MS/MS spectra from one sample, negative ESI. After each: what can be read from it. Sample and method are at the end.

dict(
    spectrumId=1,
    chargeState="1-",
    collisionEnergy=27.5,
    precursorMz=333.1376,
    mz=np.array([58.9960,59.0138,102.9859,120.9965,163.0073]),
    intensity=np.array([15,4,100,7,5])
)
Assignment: C15H25O6S- fits the precursor and fragments; [M-H]- of C15H26O6S. Structure not assigned.
Assigned peaks: 58.9960 = C2H3S- | 59.0138 = C2H3O2- | 102.9859 = C3H3O2S- | 120.9965 = C3H5O3S- | 163.0073 = C5H7O4S-

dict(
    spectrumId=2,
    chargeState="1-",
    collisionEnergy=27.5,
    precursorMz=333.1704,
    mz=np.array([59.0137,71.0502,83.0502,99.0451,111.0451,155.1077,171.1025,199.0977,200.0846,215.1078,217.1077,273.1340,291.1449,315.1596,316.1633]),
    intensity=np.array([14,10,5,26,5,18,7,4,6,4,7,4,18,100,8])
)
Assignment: Likely formula C19H26O5 ([M-H]-, ion C19H25O5-).
Structure candidates for C19H26O5 [M-H]-, most likely first: 0.38 Rubrosterone, CC12CC(O)C(O)CC1C(=O)C=C1C2CCC2(C)C(=O)CCC12O | 0.12 CC12CCC3C(CC(O)C4(O)CC=CC(=O)C34C)C1(O)CCC2=O | 0.07 Penitholabene, C=C1CC(O)C2C(C)=C(O)C(=O)CC2(C)C1CCC(C)=CC(=O)O | 0.03 Isochromophilol A, CC(C=CC1=CC2=CC(=O)C(C)(O)C(O)C2CO1)=CC(C)CCO | 0.40 not listed
Assigned peaks: 59.0137 = C2H3O2- | 71.0502 = C4H7O- | 83.0502 = C5H7O- | 99.0451 = C5H7O2- | 111.0451 = C6H7O2- | 155.1077 = C9H15O2- | 171.1025 = C9H15O3- | 199.0977 = C10H15O4- | 215.1078 = C14H15O2- | 217.1077 = C10H17O5- | 315.1596 = C19H23O4- (H2O lost)

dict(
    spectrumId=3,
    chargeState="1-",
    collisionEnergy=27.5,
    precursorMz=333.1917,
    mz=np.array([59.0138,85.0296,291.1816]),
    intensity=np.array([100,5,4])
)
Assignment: Likely formula C16H30O7 ([M-H]-, ion C16H29O7-).
Assigned peaks: 59.0138 = C2H3O2- | 85.0296 = C4H5O2- | 291.1816 = C14H27O6- (C2H2O lost)

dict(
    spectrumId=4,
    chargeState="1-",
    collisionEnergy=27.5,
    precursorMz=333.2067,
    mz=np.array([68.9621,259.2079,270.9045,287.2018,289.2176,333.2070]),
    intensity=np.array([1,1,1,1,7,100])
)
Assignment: Composition C20H29O4-; not identified further.
Assigned peaks: 287.2018 = C19H27O2- (CH2O2 lost) | 289.2176 = C19H29O2- (CO2 lost) | 333.2070 = precursor

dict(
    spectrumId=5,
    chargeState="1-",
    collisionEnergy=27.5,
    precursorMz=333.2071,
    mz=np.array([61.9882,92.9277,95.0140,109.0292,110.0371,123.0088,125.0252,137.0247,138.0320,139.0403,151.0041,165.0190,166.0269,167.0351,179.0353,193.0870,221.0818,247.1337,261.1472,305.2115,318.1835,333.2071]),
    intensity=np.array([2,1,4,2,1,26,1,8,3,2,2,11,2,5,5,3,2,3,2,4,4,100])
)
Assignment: Composition C20H29O4-; not identified further.
Assigned peaks: 95.0140 = C5H3O2- | 109.0292 = C6H5O2- | 125.0252 = C6H5O3- | 137.0247 = C7H5O3- | 138.0320 = C7H6O3-• | 139.0403 = C7H7O3- | 165.0190 = C8H5O4- | 167.0351 = C8H7O4- | 179.0353 = C9H7O4- | 193.0870 = C11H13O3- | 221.0818 = C12H13O4- | 247.1337 = C15H19O3- (C5H10O lost) | 305.2115 = C19H29O3- (CO lost) | 318.1835 = C19H26O4-• | 333.2071 = precursor

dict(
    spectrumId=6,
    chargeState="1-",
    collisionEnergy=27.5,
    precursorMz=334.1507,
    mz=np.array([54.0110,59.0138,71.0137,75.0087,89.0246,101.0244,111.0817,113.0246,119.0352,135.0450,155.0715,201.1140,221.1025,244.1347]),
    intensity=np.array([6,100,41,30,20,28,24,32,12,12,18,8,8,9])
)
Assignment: Ion formula probably C14H24NO8-.
Assigned peaks: 59.0138 = C2H3O2- | 71.0137 = C3H3O2- | 75.0087 = C2H3O3- | 89.0246 = C3H5O3- | 101.0244 = C4H5O3- | 111.0817 = C7H11O- | 113.0246 = C5H5O3- | 119.0352 = C4H7O4- | 135.0450 = C8H7O2- | 155.0715 = C8H11O3- | 201.1140 = C10H17O4- | 221.1025 = C9H17O6-

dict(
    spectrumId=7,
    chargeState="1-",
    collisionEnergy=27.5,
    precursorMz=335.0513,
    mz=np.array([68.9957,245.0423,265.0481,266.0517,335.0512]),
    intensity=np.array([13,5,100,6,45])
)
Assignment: Likely formula C15H10F6O2 ([M-H]-, ion C15H9F6O2-).
Structure candidates for C15H10F6O2 [M-H]-, most likely first: 0.34 Bisphenol AF, Oc1ccc(C(c2ccc(O)cc2)(C(F)(F)F)C(F)(F)F)cc1 | 0.66 not listed
Assigned peaks: 68.9957 = CF3- | 265.0481 = C14H8F3O2- (CHF3 lost) | 335.0512 = precursor

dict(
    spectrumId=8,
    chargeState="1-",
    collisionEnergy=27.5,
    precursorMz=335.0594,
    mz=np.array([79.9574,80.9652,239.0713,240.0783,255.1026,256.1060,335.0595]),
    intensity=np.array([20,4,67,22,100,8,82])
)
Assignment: Likely formula C16H16O6S ([M-H]-, ion C16H15O6S-).
Assigned peaks: 80.9652 = HO3S- | 239.0713 = C15H11O3- (CH4O3S lost) | 255.1026 = C16H15O3- (SO3 lost) | 335.0595 = precursor

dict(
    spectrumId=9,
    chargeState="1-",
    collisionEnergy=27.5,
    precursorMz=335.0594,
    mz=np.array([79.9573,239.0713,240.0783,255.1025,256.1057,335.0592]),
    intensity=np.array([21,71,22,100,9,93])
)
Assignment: Likely formula C16H16O6S ([M-H]-, ion C16H15O6S-).
Assigned peaks: 239.0713 = C15H11O3- (CH4O3S lost) | 240.0783 = C15H12O3-• | 255.1025 = C16H15O3- (SO3 lost) | 335.0592 = precursor

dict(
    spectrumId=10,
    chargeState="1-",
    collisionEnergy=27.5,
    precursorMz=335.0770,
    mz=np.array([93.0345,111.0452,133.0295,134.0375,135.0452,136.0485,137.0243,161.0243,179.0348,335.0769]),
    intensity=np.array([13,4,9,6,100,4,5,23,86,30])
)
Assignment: Likely formula C16H16O8 ([M-H]-, ion C16H15O8-).
Structure candidates for C16H16O8 [M-H]-, most likely first: 0.30 Dattelic acid, O=C(C=Cc1ccc(O)c(O)c1)OC1CC(C(=O)O)=CC(O)C1O | 0.10 O=C(C=Cc1ccc(O)c(O)c1)OC12CC(O)C(O)C(C1)OC2=O | 0.05 3-Caffeoylquinic acid lactone, O=C(C=Cc1ccc(O)c(O)c1)OC1CC2(O)CC(OC2=O)C1O | 0.05 4-o-caffeoylshikimic acid, O=C(C=Cc1ccc(O)c(O)c1)OC1C(O)C=C(C(=O)O)CC1O | 0.04 O=C(C=Cc1ccc(O)c(O)c1)OC1CC2(O)CC(O)C1OC2=O | 0.46 not listed
Assigned peaks: 93.0345 = C6H5O- | 111.0452 = C6H7O2- | 133.0295 = C8H5O2- | 135.0452 = C8H7O2- | 137.0243 = C7H5O3- | 161.0243 = C9H5O3- | 179.0348 = C9H7O4- | 335.0769 = precursor

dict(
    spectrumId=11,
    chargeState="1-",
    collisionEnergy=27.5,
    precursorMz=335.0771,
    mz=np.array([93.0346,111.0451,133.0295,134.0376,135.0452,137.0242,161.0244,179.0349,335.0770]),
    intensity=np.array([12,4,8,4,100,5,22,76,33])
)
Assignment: Likely formula C16H16O8 ([M-H]-, ion C16H15O8-).
Structure candidates for C16H16O8 [M-H]-, most likely first: 0.30 Dattelic acid, O=C(C=Cc1ccc(O)c(O)c1)OC1CC(C(=O)O)=CC(O)C1O | 0.10 O=C(C=Cc1ccc(O)c(O)c1)OC12CC(O)C(O)C(C1)OC2=O | 0.05 3-Caffeoylquinic acid lactone, O=C(C=Cc1ccc(O)c(O)c1)OC1CC2(O)CC(OC2=O)C1O | 0.05 4-o-caffeoylshikimic acid, O=C(C=Cc1ccc(O)c(O)c1)OC1C(O)C=C(C(=O)O)CC1O | 0.04 O=C(C=Cc1ccc(O)c(O)c1)OC1CC2(O)CC(O)C1OC2=O | 0.46 not listed
Assigned peaks: 93.0346 = C6H5O- | 111.0451 = C6H7O2- | 133.0295 = C8H5O2- | 135.0452 = C8H7O2- | 137.0242 = C7H5O3- | 161.0244 = C9H5O3- | 179.0349 = C9H7O4- | 335.0770 = precursor

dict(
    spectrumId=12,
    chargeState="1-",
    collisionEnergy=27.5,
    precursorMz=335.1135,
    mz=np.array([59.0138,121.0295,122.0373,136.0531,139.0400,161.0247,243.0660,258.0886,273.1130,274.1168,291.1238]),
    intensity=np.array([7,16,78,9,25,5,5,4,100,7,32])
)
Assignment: Composition C17H19O7-; not identified further.
Assigned peaks: 59.0138 = C2H3O2- | 121.0295 = C7H5O2- | 122.0373 = C7H6O2-• | 139.0400 = C7H7O3- | 161.0247 = C9H5O3- | 243.0660 = C14H11O4- (C3H8O3 lost) | 273.1130 = C16H17O4- (CH2O3 lost) | 291.1238 = C16H19O5- (CO2 lost)

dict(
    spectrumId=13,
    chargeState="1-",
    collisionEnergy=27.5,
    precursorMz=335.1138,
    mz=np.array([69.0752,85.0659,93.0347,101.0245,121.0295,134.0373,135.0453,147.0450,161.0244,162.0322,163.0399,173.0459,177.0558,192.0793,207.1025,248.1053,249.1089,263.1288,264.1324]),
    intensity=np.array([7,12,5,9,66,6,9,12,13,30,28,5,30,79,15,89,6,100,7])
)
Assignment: Likely formula C17H20O7 ([M-H]-, ion C17H19O7-).
Assigned peaks: 85.0659 = C5H9O- | 93.0347 = C6H5O- | 101.0245 = C4H5O3- | 121.0295 = C7H5O2- | 135.0453 = C8H7O2- | 147.0450 = C9H7O2- | 161.0244 = C9H5O3- | 162.0322 = C9H6O3-• | 163.0399 = C9H7O3- | 173.0459 = C7H9O5- | 177.0558 = C10H9O3- | 192.0793 = C11H12O3-• | 207.1025 = C12H15O3- | 248.1053 = C14H16O4-• | 263.1288 = C15H19O4- (C2O3 lost)

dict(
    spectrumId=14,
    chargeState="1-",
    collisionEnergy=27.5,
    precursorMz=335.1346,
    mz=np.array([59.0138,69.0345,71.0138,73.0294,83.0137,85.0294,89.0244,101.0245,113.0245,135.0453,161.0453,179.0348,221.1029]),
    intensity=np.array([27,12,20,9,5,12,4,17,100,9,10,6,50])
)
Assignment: Composition C14H23O9-; not identified further.
Assigned peaks: 59.0138 = C2H3O2- | 69.0345 = C4H5O- | 71.0138 = C3H3O2- | 73.0294 = C3H5O2- | 83.0137 = C4H3O2- | 85.0294 = C4H5O2- | 89.0244 = C3H5O3- | 101.0245 = C4H5O3- | 113.0245 = C5H5O3- | 135.0453 = C8H7O2- | 161.0453 = C6H9O5- | 179.0348 = C9H7O4- | 221.1029 = C9H17O6-

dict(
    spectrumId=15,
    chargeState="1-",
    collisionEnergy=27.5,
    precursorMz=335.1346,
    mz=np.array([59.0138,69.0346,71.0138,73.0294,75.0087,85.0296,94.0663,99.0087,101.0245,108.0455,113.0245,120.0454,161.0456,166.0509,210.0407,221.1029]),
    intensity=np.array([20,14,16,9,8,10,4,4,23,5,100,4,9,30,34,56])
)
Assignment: Composition C14H23O9-; not identified further.
Assigned peaks: 59.0138 = C2H3O2- | 69.0346 = C4H5O- | 71.0138 = C3H3O2- | 73.0294 = C3H5O2- | 75.0087 = C2H3O3- | 85.0296 = C4H5O2- | 99.0087 = C4H3O3- | 101.0245 = C4H5O3- | 113.0245 = C5H5O3- | 161.0456 = C6H9O5- | 221.1029 = C9H17O6-

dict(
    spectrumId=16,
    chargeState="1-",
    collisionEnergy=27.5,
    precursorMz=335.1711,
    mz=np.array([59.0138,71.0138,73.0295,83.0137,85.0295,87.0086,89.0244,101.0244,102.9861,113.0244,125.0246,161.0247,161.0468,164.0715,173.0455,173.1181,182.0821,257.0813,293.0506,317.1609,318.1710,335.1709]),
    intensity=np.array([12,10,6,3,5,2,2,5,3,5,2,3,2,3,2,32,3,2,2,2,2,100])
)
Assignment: Likely formula C15H28O8 ([M-H]-, ion C15H27O8-).
Structure candidates for C15H28O8 [M-H]-, most likely first: 0.16 O=C(O)CCCCCCCCOC1OC(CO)C(O)C(O)C1O (in silico) | 0.84 not listed
Assigned peaks: 59.0138 = C2H3O2- | 71.0138 = C3H3O2- | 73.0295 = C3H5O2- | 83.0137 = C4H3O2- | 85.0295 = C4H5O2- | 87.0086 = C3H3O3- | 89.0244 = C3H5O3- | 101.0244 = C4H5O3- | 113.0244 = C5H5O3- | 125.0246 = C6H5O3- | 161.0247 = C9H5O3- | 173.0455 = C7H9O5- | 173.1181 = C9H17O3- | 317.1609 = C15H25O7- (H2O lost) | 335.1709 = precursor

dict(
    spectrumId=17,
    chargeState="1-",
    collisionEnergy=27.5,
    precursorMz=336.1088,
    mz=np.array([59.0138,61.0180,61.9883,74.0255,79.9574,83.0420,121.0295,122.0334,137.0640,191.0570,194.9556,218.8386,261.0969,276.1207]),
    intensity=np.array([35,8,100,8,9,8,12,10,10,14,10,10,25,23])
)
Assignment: Composition C16H18NO7-; not identified further.
Assigned peaks: 59.0138 = C2H3O2- | 74.0255 = C2H4NO2- | 121.0295 = C7H5O2- | 191.0570 = C7H11O6-

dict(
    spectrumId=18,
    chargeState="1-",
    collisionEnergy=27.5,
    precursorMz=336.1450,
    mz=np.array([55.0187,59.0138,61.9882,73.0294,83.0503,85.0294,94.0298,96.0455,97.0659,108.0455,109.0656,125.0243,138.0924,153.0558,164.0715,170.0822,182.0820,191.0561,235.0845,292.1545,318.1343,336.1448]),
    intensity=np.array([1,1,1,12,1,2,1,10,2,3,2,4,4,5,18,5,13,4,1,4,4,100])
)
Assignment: Likely formula C17H23NO6 ([M-H]-, ion C17H22NO6-).
Assigned peaks: 55.0187 = C3H3O- | 59.0138 = C2H3O2- | 73.0294 = C3H5O2- | 83.0503 = C5H7O- | 85.0294 = C4H5O2- | 94.0298 = C5H4NO- | 96.0455 = C5H6NO- | 97.0659 = C6H9O- | 108.0455 = C6H6NO- | 109.0656 = C7H9O- | 125.0243 = C6H5O3- | 138.0924 = C8H12NO- | 153.0558 = C8H9O3- | 164.0715 = C9H10NO2- | 170.0822 = C8H12NO3- | 182.0820 = C9H12NO3- | 191.0561 = C7H11O6- | 292.1545 = C16H22NO4- (CO2 lost) | 318.1343 = C17H20NO5- (H2O lost) | 336.1448 = precursor

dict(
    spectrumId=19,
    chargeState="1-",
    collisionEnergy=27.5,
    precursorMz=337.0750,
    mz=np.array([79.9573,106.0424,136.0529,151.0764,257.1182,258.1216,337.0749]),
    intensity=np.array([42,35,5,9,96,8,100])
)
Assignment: Likely formula C16H18O6S ([M-H]-, ion C16H17O6S-).
Assigned peaks: 106.0424 = C7H6O-• | 151.0764 = C9H11O2- | 257.1182 = C16H17O3- (SO3 lost) | 337.0749 = precursor

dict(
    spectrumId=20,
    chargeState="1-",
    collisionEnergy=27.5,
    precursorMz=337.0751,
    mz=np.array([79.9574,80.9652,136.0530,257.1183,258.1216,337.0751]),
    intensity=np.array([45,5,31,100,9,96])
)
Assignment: Likely formula C16H18O6S ([M-H]-, ion C16H17O6S-). Likely class: Stilbenes.
Assigned peaks: 80.9652 = HO3S- | 136.0530 = C8H8O2-• | 257.1183 = C16H17O3- (SO3 lost) | 337.0751 = precursor

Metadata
Source given for the study: Stemona japonica
Instrument: Q Exactive
Data set: Reference metabolome of Stemona japonica, several tissues, redundant spectra removed
